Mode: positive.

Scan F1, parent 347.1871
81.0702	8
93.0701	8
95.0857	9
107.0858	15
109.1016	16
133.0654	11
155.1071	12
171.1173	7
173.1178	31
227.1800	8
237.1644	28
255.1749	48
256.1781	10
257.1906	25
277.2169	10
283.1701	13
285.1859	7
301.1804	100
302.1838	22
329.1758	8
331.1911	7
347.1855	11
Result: Ion C20H27O5+, likely [M+H]+ of C20H26O5; structure open. Confidence 0.94. Elutes at 226 s.
Peak formulas, by exact mass: 81.0702: C6H9+; 93.0701: C7H9+; 95.0857: C7H11+; 107.0858: C8H11+; 109.1016: C8H13+; 133.0654: C9H9O+; 155.1071: C9H15O2+; 171.1173: C13H15+; 173.1178: C9H17O3+; 227.1800: C17H23+; 237.1644: C18H21+; 255.1749: C18H23O+ (C2H4O4 lost); 257.1906: C18H25O+ (C2H2O4 lost); 283.1701: C19H23O2+ (CH2O2 + H2O lost); 285.1859: C19H25O2+ (CH2O3 lost); 301.1804: C19H25O3+ (CH2O2 lost); 329.1758: C20H25O4+ (H2O lost); 347.1855: C20H27O5+ (precursor)

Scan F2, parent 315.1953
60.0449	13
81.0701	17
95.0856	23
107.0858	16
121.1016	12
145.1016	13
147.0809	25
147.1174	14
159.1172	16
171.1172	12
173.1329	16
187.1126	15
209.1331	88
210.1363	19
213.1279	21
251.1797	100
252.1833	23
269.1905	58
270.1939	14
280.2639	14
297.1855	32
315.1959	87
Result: Composition C20H27O3+; not identified further. Confidence 1.00. Elutes at 228 s.
Ranked candidates for C20H26O3 [M+H]+: CC(C)c1ccc2c(c1)C(=O)CC1C(C)(C(=O)O)CCCC21C 0.11; something else 0.89
Peak formulas, by exact mass: 81.0701: C6H9+; 95.0856: C7H11+; 107.0858: C8H11+; 121.1016: C9H13+; 145.1016: C11H13+; 147.0809: C10H11O+; 147.1174: C11H15+; 159.1172: C12H15+; 171.1172: C13H15+; 173.1329: C13H17+; 187.1126: C13H15O+; 209.1331: C16H17+; 213.1279: C15H17O+; 251.1797: C19H23+ (CH2O2 + H2O lost); 269.1905: C19H25O+ (CH2O2 lost); 297.1855: C20H25O2+ (H2O lost); 315.1959: C20H27O3+ (precursor)

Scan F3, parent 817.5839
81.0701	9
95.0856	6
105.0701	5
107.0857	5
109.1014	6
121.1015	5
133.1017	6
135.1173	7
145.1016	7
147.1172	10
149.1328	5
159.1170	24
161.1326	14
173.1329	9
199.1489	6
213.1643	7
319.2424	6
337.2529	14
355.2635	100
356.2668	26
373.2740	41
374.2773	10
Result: Composition C48H81O10+; not identified further. Likely class: Steroids and steroid derivatives. Confidence 1.00. Elutes at 230 s.
Ranked candidates for C24H40O5 [2M+H]+: Muricholic acid, CC(CCC(=O)O)C1CCC2C3C(O)C(O)C4CC(O)CCC4(C)C3CCC12C 0.30; something else 0.70
Peak formulas, by exact mass: 81.0701: C6H9+; 95.0856: C7H11+; 105.0701: C8H9+; 107.0857: C8H11+; 109.1014: C8H13+; 121.1015: C9H13+; 133.1017: C10H13+; 135.1173: C10H15+; 145.1016: C11H13+; 147.1172: C11H15+; 149.1328: C11H17+; 159.1170: C12H15+; 161.1326: C12H17+; 173.1329: C13H17+; 199.1489: C15H19+; 213.1643: C16H21+; 319.2424: C24H31+; 337.2529: C24H33O+; 355.2635: C24H35O2+; 373.2740: C24H37O3+

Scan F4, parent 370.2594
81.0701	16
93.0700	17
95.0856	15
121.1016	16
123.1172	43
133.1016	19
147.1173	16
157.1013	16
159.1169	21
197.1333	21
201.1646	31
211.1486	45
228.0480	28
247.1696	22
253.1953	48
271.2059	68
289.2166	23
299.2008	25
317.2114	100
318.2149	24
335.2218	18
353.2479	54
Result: Ion C20H36NO5+, likely [M+NH4]+ of C20H32O5; structure open. Confidence 0.91. Elutes at 231 s.
Peak formulas, by exact mass: 81.0701: C6H9+; 93.0700: C7H9+; 95.0856: C7H11+; 121.1016: C9H13+; 123.1172: C9H15+; 133.1016: C10H13+; 147.1173: C11H15+; 157.1013: C12H13+; 159.1169: C12H15+; 197.1333: C15H17+; 201.1646: C15H21+; 253.1953: C19H25+; 271.2059: C19H27O+ (CH9NO4 lost); 289.2166: C19H29O2+ (CH7NO3 lost); 299.2008: C20H27O2+ (H9NO3 lost); 317.2114: C20H29O3+ (2 H2O + NH3 lost); 335.2218: C20H31O4+ (H2O + NH3 lost)

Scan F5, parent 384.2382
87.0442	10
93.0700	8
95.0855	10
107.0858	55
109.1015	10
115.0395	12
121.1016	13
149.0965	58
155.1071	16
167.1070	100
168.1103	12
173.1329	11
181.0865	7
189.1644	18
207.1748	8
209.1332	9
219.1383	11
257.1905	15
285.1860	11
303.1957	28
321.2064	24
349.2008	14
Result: Ion C20H34NO6+, likely [M+NH4]+ of C20H30O6; structure open. Confidence 0.95. Elutes at 233 s.
Peak formulas, by exact mass: 87.0442: C4H7O2+; 93.0700: C7H9+; 95.0855: C7H11+; 107.0858: C8H11+; 109.1015: C8H13+; 115.0395: C5H7O3+; 121.1016: C9H13+; 149.0965: C10H13O+; 155.1071: C9H15O2+; 167.1070: C10H15O2+; 173.1329: C13H17+; 181.0865: C10H13O3+; 189.1644: C14H21+; 207.1748: C14H23O+; 209.1332: C16H17+; 219.1383: C14H19O2+; 257.1905: C18H25O+; 285.1860: C19H25O2+ (CH9NO4 lost); 303.1957: C19H27O3+ (CH7NO3 lost); 321.2064: C19H29O4+ (CH5NO2 lost); 349.2008: C20H29O5+ (H2O + NH3 lost)

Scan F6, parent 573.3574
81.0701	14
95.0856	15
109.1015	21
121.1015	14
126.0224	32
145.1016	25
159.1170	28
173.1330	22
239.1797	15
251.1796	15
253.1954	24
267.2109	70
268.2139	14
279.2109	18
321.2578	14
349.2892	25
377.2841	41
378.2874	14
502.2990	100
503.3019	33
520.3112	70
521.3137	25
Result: Ion C29H53N2O7S+, likely [M+NH4]+ of C29H49NO7S; structure open. Likely class: Steroids and steroid derivatives. Confidence 0.97. Elutes at 235 s.
Peak formulas, by exact mass: 81.0701: C6H9+; 95.0856: C7H11+; 109.1015: C8H13+; 121.1015: C9H13+; 126.0224: C2H8NO3S+; 145.1016: C11H13+; 159.1170: C12H15+; 173.1330: C13H17+; 239.1797: C18H23+; 253.1954: C19H25+; 267.2109: C20H27+; 321.2578: C16H37N2O2S+; 502.2990: C29H44NO4S+ (H9NO3 lost); 520.3112: C29H46NO5S+ (2 H2O + NH3 lost)

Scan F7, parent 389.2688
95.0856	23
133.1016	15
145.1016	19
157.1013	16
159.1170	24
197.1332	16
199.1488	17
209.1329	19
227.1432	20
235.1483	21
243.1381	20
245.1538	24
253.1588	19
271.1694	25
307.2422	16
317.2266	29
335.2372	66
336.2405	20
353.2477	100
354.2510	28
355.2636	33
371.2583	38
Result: Composition C24H37O4+; not identified further. Likely class: Steroids and steroid derivatives. Confidence 1.00. Elutes at 236 s.
Peak formulas, by exact mass: 95.0856: C7H11+; 133.1016: C10H13+; 145.1016: C11H13+; 157.1013: C12H13+; 159.1170: C12H15+; 197.1332: C15H17+; 199.1488: C15H19+; 209.1329: C16H17+; 227.1432: C16H19O+; 243.1381: C16H19O2+; 245.1538: C16H21O2+; 271.1694: C18H23O2+; 307.2422: C23H31+ (CH6O4 lost); 317.2266: C24H29+ (H8O4 lost); 335.2372: C24H31O+ (3 H2O lost); 353.2477: C24H33O2+ (2 H2O lost); 371.2583: C24H35O3+ (H2O lost)

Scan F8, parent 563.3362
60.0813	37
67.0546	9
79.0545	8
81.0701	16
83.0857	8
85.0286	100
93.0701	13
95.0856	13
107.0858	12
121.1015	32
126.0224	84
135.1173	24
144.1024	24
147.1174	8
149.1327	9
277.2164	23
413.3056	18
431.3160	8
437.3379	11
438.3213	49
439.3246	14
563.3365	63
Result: Ion C27H51N2O8S+, likely [M+H]+ of C27H50N2O8S; structure open. Confidence 0.95. Elutes at 237 s.
Ranked candidates for C27H50N2O8S [M+H]+: C[N+](C)(C)CC(CC(=O)[O-])OC(=O)CCCCCCCC=CCCCCCCCC(=O)NCCS(=O)(=O)O (in silico) 0.19; something else 0.81
Peak formulas, by exact mass: 60.0813: C3H10N+; 67.0546: C5H7+; 79.0545: C6H7+; 81.0701: C6H9+; 83.0857: C6H11+; 85.0286: C4H5O2+; 93.0701: C7H9+; 95.0856: C7H11+; 107.0858: C8H11+; 121.1015: C9H13+; 126.0224: C2H8NO3S+; 135.1173: C10H15+; 144.1024: C7H14NO2+; 147.1174: C11H15+; 149.1327: C11H17+; 277.2164: C18H29O2+; 437.3379: C25H45N2O4+; 438.3213: C25H44NO5+; 563.3365: C27H51N2O8S+ (precursor)

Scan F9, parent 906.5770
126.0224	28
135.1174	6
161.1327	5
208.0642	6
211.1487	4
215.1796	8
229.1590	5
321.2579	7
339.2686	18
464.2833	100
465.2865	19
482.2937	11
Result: Not annotated. Elutes at 238 s.

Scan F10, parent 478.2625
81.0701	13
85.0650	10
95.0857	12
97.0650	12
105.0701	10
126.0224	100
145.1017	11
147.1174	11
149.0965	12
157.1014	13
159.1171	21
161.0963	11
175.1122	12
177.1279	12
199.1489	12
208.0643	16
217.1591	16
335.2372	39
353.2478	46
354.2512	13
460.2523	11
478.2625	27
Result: Level 3: related to the [M+H-2H2O]+ ion of taurohyocholic acid, CC(CCC(=O)NCCS(=O)(=O)O)C1CCC2C3C(O)C(O)C4CC(O)CCC4(C)C3CCC12C, with -H2 (-2.0157 Da). That gives C26H40NO5S+. The scaffold is a hypothesis. Elutes at 241 s.
Peak formulas, by exact mass: 81.0701: C6H9+; 85.0650: C5H9O+; 95.0857: C7H11+; 105.0701: C8H9+; 126.0224: C2H8NO3S+; 145.1017: C11H13+; 147.1174: C11H15+; 157.1014: C12H13+; 159.1171: C12H15+; 161.0963: C11H13O+; 175.1122: C12H15O+; 177.1279: C12H17O+; 199.1489: C15H19+; 208.0643: C7H14NO4S+; 335.2372: C24H31O+; 353.2478: C24H33O2+; 460.2523: C26H38NO4S+ (H2O lost); 478.2625: C26H40NO5S+ (precursor)

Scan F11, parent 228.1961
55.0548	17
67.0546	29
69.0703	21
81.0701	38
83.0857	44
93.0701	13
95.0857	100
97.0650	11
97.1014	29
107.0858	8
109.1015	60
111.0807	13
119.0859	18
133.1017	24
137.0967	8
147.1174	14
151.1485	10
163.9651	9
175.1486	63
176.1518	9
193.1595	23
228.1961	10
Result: Composition C13H26NO2+; not identified further. Likely class: Fatty Acyls. Confidence 1.00. Elutes at 242 s.
Peak formulas, by exact mass: 55.0548: C4H7+; 67.0546: C5H7+; 69.0703: C5H9+; 81.0701: C6H9+; 83.0857: C6H11+; 93.0701: C7H9+; 95.0857: C7H11+; 97.0650: C6H9O+; 97.1014: C7H13+; 107.0858: C8H11+; 109.1015: C8H13+; 111.0807: C7H11O+; 119.0859: C9H11+; 133.1017: C10H13+ (C3H13NO2 lost); 147.1174: C11H15+ (C2H11NO2 lost); 151.1485: C11H19+ (C2H7NO2 lost); 175.1486: C13H19+ (2 H2O + NH3 lost); 193.1595: C13H21O+ (H2O + NH3 lost); 228.1961: C13H26NO2+ (precursor)

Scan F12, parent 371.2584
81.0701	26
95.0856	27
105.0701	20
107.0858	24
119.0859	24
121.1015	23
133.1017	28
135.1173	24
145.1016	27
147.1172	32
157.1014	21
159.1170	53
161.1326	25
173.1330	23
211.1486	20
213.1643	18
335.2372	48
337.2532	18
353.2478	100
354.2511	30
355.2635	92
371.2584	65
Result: Composition C24H35O3+; not identified further. Likely class: Steroids and steroid derivatives. Possibly formed in the source. Confidence 1.00. Elutes at 249 s.
Peak formulas, by exact mass: 81.0701: C6H9+; 95.0856: C7H11+; 105.0701: C8H9+; 107.0858: C8H11+; 119.0859: C9H11+; 121.1015: C9H13+; 133.1017: C10H13+; 135.1173: C10H15+; 145.1016: C11H13+; 147.1172: C11H15+; 157.1014: C12H13+; 159.1170: C12H15+; 161.1326: C12H17+; 173.1330: C13H17+; 211.1486: C16H19+; 213.1643: C16H21+; 335.2372: C24H31O+ (2 H2O lost); 353.2478: C24H33O2+ (H2O lost); 371.2584: C24H35O3+ (precursor)

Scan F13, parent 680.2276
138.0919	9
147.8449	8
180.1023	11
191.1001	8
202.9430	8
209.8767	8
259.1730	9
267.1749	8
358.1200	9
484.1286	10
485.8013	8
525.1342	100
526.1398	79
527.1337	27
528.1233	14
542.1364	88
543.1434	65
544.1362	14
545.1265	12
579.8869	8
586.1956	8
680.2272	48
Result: No confident match or formula. Elutes at 250 s.

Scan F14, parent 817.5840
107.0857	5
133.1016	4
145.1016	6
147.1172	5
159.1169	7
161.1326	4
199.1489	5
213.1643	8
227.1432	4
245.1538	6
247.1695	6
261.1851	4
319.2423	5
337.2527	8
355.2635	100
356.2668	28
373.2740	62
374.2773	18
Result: Composition C48H81O10+; not identified further. Likely class: Steroids and steroid derivatives. Confidence 1.00. Elutes at 253 s.
Ranked candidates for C24H40O5 [2M+H]+: cholic acid, CC(CCC(=O)O)C1CCC2C3C(O)CC4CC(O)CCC4(C)C3CC(O)C12C 0.30; something else 0.70
Peak formulas, by exact mass: 107.0857: C8H11+; 133.1016: C10H13+; 145.1016: C11H13+; 147.1172: C11H15+; 159.1169: C12H15+; 161.1326: C12H17+; 199.1489: C15H19+; 213.1643: C16H21+; 227.1432: C16H19O+; 245.1538: C16H21O2+; 247.1695: C16H23O2+; 261.1851: C17H25O2+; 319.2423: C24H31+; 337.2527: C24H33O+; 355.2635: C24H35O2+; 373.2740: C24H37O3+

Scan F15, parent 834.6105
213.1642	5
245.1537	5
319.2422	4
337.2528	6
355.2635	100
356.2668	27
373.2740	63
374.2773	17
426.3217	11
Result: Composition C48H84NO10+; not identified further. Confidence 0.95. Elutes at 255 s.
Peak formulas, by exact mass: 213.1642: C16H21+; 245.1537: C16H21O2+; 319.2422: C24H31+; 337.2528: C24H33O+; 355.2635: C24H35O2+; 373.2740: C24H37O3+; 426.3217: C24H44NO5+

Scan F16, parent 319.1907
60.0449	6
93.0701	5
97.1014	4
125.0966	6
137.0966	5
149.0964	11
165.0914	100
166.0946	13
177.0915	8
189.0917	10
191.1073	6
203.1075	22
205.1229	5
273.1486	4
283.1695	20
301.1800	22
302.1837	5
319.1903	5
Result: Composition C19H27O4+; not identified further. Confidence 1.00. Elutes at 256 s.
Peak formulas, by exact mass: 93.0701: C7H9+; 97.1014: C7H13+; 125.0966: C8H13O+; 137.0966: C9H13O+; 149.0964: C10H13O+; 165.0914: C10H13O2+; 177.0915: C11H13O2+; 189.0917: C12H13O2+; 191.1073: C12H15O2+; 203.1075: C13H15O2+; 205.1229: C13H17O2+; 273.1486: C17H21O3+ (C2H6O lost); 283.1695: C19H23O2+ (2 H2O lost); 301.1800: C19H25O3+ (H2O lost); 319.1903: C19H27O4+ (precursor)

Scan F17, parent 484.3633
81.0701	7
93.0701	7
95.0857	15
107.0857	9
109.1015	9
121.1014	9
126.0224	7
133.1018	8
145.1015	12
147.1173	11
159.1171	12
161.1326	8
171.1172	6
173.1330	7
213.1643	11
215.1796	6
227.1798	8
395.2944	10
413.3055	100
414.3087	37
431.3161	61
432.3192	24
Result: Ion C27H50NO6+, likely [M+NH4]+ of C27H46O6; structure open. Likely class: Steroids and steroid derivatives. Confidence 0.97. Elutes at 258 s.
Ranked candidates for C27H46O6 [M+NH4]+: CC(CCC(O)C(C)C(=O)O)C1CCC2C3C(O)CC4CC(O)CCC4(C)C3CC(O)C12C 0.13; CC(CCCC(C)(O)C(=O)O)C1CCC2C3C(O)CC4CC(O)CCC4(C)C3CC(O)C12C 0.11; CC(CCC(O)C(C)C(=O)O)C1C(O)CC2C3C(O)CC4CC(O)CCC4(C)C3CCC21C 0.03; something else 0.73
Peak formulas, by exact mass: 81.0701: C6H9+; 93.0701: C7H9+; 95.0857: C7H11+; 107.0857: C8H11+; 109.1015: C8H13+; 121.1014: C9H13+; 133.1018: C10H13+; 145.1015: C11H13+; 147.1173: C11H15+; 159.1171: C12H15+; 161.1326: C12H17+; 171.1172: C13H15+; 173.1330: C13H17+; 213.1643: C16H21+; 215.1796: C16H23+; 227.1798: C17H23+; 395.2944: C27H39O2+ (H11NO4 lost); 413.3055: C27H41O3+ (H9NO3 lost); 431.3161: C27H43O4+ (2 H2O + NH3 lost)

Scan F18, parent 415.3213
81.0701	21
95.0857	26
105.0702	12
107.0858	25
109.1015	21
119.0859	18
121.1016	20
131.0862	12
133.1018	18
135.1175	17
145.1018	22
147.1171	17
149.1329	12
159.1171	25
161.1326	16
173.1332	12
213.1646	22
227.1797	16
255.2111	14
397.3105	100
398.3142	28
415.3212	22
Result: Composition C27H43O3+; not identified further. Likely class: Steroids and steroid derivatives. Confidence 1.00. Elutes at 258 s.
Peak formulas, by exact mass: 81.0701: C6H9+; 95.0857: C7H11+; 105.0702: C8H9+; 107.0858: C8H11+; 109.1015: C8H13+; 119.0859: C9H11+; 121.1016: C9H13+; 131.0862: C10H11+; 133.1018: C10H13+; 135.1175: C10H15+; 145.1018: C11H13+; 147.1171: C11H15+; 149.1329: C11H17+; 159.1171: C12H15+; 161.1326: C12H17+; 173.1332: C13H17+; 213.1646: C16H21+; 227.1797: C17H23+; 255.2111: C19H27+; 397.3105: C27H41O2+ (H2O lost); 415.3212: C27H43O3+ (precursor)

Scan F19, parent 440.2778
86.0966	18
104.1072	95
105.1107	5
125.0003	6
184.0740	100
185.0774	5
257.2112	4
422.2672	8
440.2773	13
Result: lysophosphatidylcholine; LPC 12:0; C20H42NO7P; [M+H]+. Elutes at 260 s.
Peak formulas, by exact mass: 86.0966: C5H12N+; 104.1072: C5H14NO+; 125.0003: C2H6O4P+; 184.0740: C5H15NO4P+; 257.2112: C15H29O3+; 422.2672: C20H41NO6P+ (H2O lost); 440.2773: C20H43NO7P+ (precursor)

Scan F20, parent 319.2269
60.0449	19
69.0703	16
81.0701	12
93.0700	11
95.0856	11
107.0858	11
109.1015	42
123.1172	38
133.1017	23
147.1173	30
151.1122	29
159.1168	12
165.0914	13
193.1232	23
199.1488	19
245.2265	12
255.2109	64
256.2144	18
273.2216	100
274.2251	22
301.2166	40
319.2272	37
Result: Composition C20H31O3+; not identified further. Likely class: Prenol lipids. Confidence 1.00. Elutes at 262 s.
Peak formulas, by exact mass: 69.0703: C5H9+; 81.0701: C6H9+; 93.0700: C7H9+; 95.0856: C7H11+; 107.0858: C8H11+; 109.1015: C8H13+; 123.1172: C9H15+; 133.1017: C10H13+; 147.1173: C11H15+; 151.1122: C10H15O+; 159.1168: C12H15+; 165.0914: C10H13O2+; 193.1232: C12H17O2+; 199.1488: C15H19+; 245.2265: C18H29+ (C2H2O3 lost); 255.2109: C19H27+ (CH2O2 + H2O lost); 273.2216: C19H29O+ (CH2O2 lost); 301.2166: C20H29O2+ (H2O lost); 319.2272: C20H31O3+ (precursor)

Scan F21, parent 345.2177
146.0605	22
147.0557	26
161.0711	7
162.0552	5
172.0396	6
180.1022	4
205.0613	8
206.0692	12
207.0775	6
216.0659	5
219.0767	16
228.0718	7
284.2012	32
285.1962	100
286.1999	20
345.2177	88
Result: Ion C20H29N2O3+, likely [M+H]+ of C20H28N2O3; structure open. Confidence 0.86. Elutes at 262 s.
Peak formulas, by exact mass: 146.0605: C9H8NO+; 147.0557: C8H7N2O+; 161.0711: C9H9N2O+; 162.0552: C9H8NO2+; 172.0396: C10H6NO2+; 180.1022: C10H14NO2+; 205.0613: C10H9N2O3+; 206.0692: C10H10N2O3+•; 207.0775: C10H11N2O3+; 216.0659: C12H10NO3+; 219.0767: C11H11N2O3+; 284.2012: C19H26NO+ (CH3NO2 lost); 285.1962: C18H25N2O+ (C2H4O2 lost); 345.2177: C20H29N2O3+ (precursor)

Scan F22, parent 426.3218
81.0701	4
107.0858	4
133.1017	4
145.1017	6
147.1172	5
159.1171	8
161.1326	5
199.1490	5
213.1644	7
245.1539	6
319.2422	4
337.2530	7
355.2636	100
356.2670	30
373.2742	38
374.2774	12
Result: Neutral formula C24H40O5 ([M+NH4]+); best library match cholic acid, SMILES CC(CCC(=O)O)C1CCC2C3C(O)CC4CC(O)CCC4(C)C3CC(O)C12C. Class: Steroids and steroid derivatives. Elutes at 264 s.
Peak formulas, by exact mass: 81.0701: C6H9+; 107.0858: C8H11+; 133.1017: C10H13+; 145.1017: C11H13+; 147.1172: C11H15+; 159.1171: C12H15+; 161.1326: C12H17+; 199.1490: C15H19+; 213.1644: C16H21+; 337.2530: C24H33O+ (H11NO4 lost); 355.2636: C24H35O2+ (H9NO3 lost); 373.2742: C24H37O3+ (2 H2O + NH3 lost)

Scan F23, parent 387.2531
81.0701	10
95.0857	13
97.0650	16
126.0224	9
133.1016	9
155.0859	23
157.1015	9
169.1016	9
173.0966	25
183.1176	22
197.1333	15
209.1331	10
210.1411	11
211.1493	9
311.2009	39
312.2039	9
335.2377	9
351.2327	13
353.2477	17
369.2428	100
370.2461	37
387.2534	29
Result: Composition C24H35O4+; not identified further. Likely class: Steroids and steroid derivatives. Confidence 1.00. Elutes at 265 s.
Ranked candidates: 12alpha-hydroxy-3-oxochola-4,6-dien-24-oate, CC(CCC(=O)O)C1CCC2C3C=CC4=CC(=O)CCC4(C)C3CC(O)C12C as [M+H]+ 0.30; 7alpha,12alpha-dihydroxy-3-oxochol-4-en-24-oate, CC(CCC(=O)O)C1CCC2C3C(O)CC4=CC(=O)CCC4(C)C3CC(O)C12C as [M+H-H2O]+ 0.05; something else 0.65
Peak formulas, by exact mass: 81.0701: C6H9+; 95.0857: C7H11+; 97.0650: C6H9O+; 133.1016: C10H13+; 155.0859: C12H11+; 157.1015: C12H13+; 169.1016: C13H13+; 173.0966: C12H13O+; 183.1176: C14H15+; 197.1333: C15H17+; 209.1331: C16H17+; 210.1411: C16H18+•; 211.1493: C16H19+; 311.2009: C21H27O2+ (C3H8O2 lost); 351.2327: C24H31O2+ (2 H2O lost); 369.2428: C24H33O3+ (H2O lost); 387.2534: C24H35O4+ (precursor)

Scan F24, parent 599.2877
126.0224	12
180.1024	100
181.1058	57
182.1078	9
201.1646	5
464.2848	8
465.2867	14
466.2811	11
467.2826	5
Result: No annotation. Elutes at 267 s.

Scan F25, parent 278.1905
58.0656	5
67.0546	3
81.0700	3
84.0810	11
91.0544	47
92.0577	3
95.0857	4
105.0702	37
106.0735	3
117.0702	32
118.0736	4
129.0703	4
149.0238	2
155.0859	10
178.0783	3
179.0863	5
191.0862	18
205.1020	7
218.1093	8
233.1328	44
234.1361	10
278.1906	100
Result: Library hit: Amitriptyline; C20H23N; [M+H]+; CN(C)CCC=C1c2ccccc2CCc2ccccc21. (Benzenoids / Dibenzocycloheptenes). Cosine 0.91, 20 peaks. Elutes at 268 s.
Peak formulas, by exact mass: 58.0656: C3H8N+ dimethyliminium; 84.0810: C5H10N+; 91.0544: C7H7+ benzyl/tropylium; 105.0702: C8H9+; 117.0702: C9H9+; 129.0703: C10H9+; 155.0859: C12H11+; 179.0863: C14H11+ (C6H13N lost); 191.0862: C15H11+ (C5H13N lost); 205.1020: C16H13+ from *C=C1c2ccccc2CCc2ccccc21; 218.1093: C17H14+•; 233.1328: C18H17+ (C2H7N lost); 278.1906: C20H24N+ (precursor)

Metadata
Source: Mus musculus
Instrument: Q-Exactive
Study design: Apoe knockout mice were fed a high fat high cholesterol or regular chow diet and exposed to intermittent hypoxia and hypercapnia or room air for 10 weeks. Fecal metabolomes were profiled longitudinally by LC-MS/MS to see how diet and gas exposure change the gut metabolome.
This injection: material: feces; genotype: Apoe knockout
Dataset: ApoEKO IHC mousegut
